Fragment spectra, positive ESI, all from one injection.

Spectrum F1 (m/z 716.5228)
120.966 ... 4
121.102 ... 6
123.115 ... 5
149.132 ... 7 [C11H17+]
155.010 ... 8 [C3H8O5P+]
239.246 ... 6
263.236 ... 17 [C18H31O+]
304.264 ... 49 [C20H34NO+]
305.271 ... 6
306.277 ... 5
307.284 ... 5
313.272 ... 7 [C19H37O3+]
333.204 ... 60 [C20H29O4+]
334.209 ... 18
575.505 ... 100 [C37H67O4+]
576.508 ... 35
577.513 ... 10
597.480 ... 5
598.491 ... 6
599.503 ... 59
600.511 ... 13 [C35H71NO4P+]
601.510 ... 8
619.470 ... 4 [C34H68O7P+ loss of C5H7NO]
621.486 ... 27 [C34H70O7P+ loss of C5H5NO]
622.488 ... 9
713.405 ... 5
713.553 ... 75
714.551 ... 53
Annotation: Lipid: PE 34:2 (C39H74NO8P, [M+H]+). Sum composition; the individual chains are not resolved. tR 596 s.

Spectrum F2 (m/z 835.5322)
239.237 ... 5 [C16H31O+]
263.237 ... 4
313.273 ... 4
575.504 ... 100 [C37H67O4+]
576.507 ... 47
577.510 ... 10
Annotation: Likely formula C43H79O13P ([M+H]+, ion C43H80O13P+). Confidence 0.94. tR 599 s.

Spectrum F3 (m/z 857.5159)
283.018 ... 100 [C6H13NaO9P+]
284.022 ... 6
575.504 ... 20 [C37H67O4+]
576.508 ... 12
577.511 ... 5
597.484 ... 5
857.517 ... 32 [C43H79NaO13P+ (precursor)]
Annotation: Likely formula C43H79O13P ([M+Na]+, ion C43H79NaO13P+). Class: Glycerophospholipids. Confidence 0.99. tR 604 s.

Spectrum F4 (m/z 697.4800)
81.071 ... 6 [C6H9+]
95.086 ... 4 [C7H11+]
109.102 ... 6
123.119 ... 4
131.089 ... 3
137.130 ... 4
147.114 ... 4
155.010 ... 3
161.129 ... 3
163.150 ... 4
245.228 ... 7
263.238 ... 20 [C18H31O+]
337.270 ... 20
338.281 ... 5
416.314 ... 3
597.487 ... 8 [C39H65O4+ loss of H5O4P]
599.504 ... 100 [C39H67O4+ loss of H3PO4]
600.505 ... 42
601.515 ... 13 [C39H69O4+ loss of HO4P]
Annotation: Likely formula C39H69O8P ([M+H]+, ion C39H70O8P+). Confidence 0.97. tR 617 s.

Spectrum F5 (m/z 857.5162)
283.019 ... 100 [C6H13NaO9P+]
284.023 ... 6
575.503 ... 19
576.510 ... 15
577.509 ... 4
597.487 ... 7
601.518 ... 5
857.511 ... 33 [C43H79NaO13P+ (precursor)]
Annotation: Likely formula C43H79O13P ([M+Na]+, ion C43H79NaO13P+). Confidence 0.99. tR 635 s.

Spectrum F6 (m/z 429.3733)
135.081 ... 4 [C9H11O+]
137.095 ... 5 [C9H13O+]
149.096 ... 12 [C10H13O+]
163.112 ... 10 [C11H15O+]
164.083 ... 12 [C10H12O2+•]
165.091 ... 100 [C10H13O2+]
166.095 ... 10
175.109 ... 3
177.091 ... 13 [C11H13O2+]
187.111 ... 3
191.107 ... 12 [C12H15O2+]
201.126 ... 3
205.122 ... 16 [C13H17O2+]
206.124 ... 4
219.135 ... 3
233.152 ... 4
429.374 ... 8 [C29H49O2+ (precursor)]
Annotation: The ion is C29H49O2+. Class: Prenol lipids. Confidence 0.99. tR 646 s.
Ranked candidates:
- Cc1c(C)c2c(c(C)c1O)C=CC(C)(CCCC(C)CCCC(C)CCCC(C)C)O2 as [M+H]+ (0.12)
- Tocopherylquinone, CC1=C(C)C(=O)C(CCC(C)(O)CCCC(C)CCCC(C)CCCC(C)C)=C(C)C1=O as [M+H-H2O]+ (0.09)
- Cc1c(C)c2c(c(C)c1O)CCC(C)(CCCC(C)CCCC(C)CCCC(C)(C)O)O2 as [M+H-H2O]+ (0.04)
- 13-hydroxy-alpha-tocopherol, Cc1c(C)c2c(c(C)c1O)CCC(C)(CCCC(C)CCCC(C)CCCC(C)CO)O2 as [M+H-H2O]+ (0.03)
- other (0.72)

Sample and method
Source given for the study: food metagenome
MS platform: maXis
Preparation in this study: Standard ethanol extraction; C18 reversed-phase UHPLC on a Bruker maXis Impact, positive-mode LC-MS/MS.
Study design: Untargeted metabolomics of diverse complex food samples, including condiments, sauces, spices and sweeteners, extracted with ethanol. The study is a survey of food chemistry with no designed group comparison.
Extract: ethanol
Method: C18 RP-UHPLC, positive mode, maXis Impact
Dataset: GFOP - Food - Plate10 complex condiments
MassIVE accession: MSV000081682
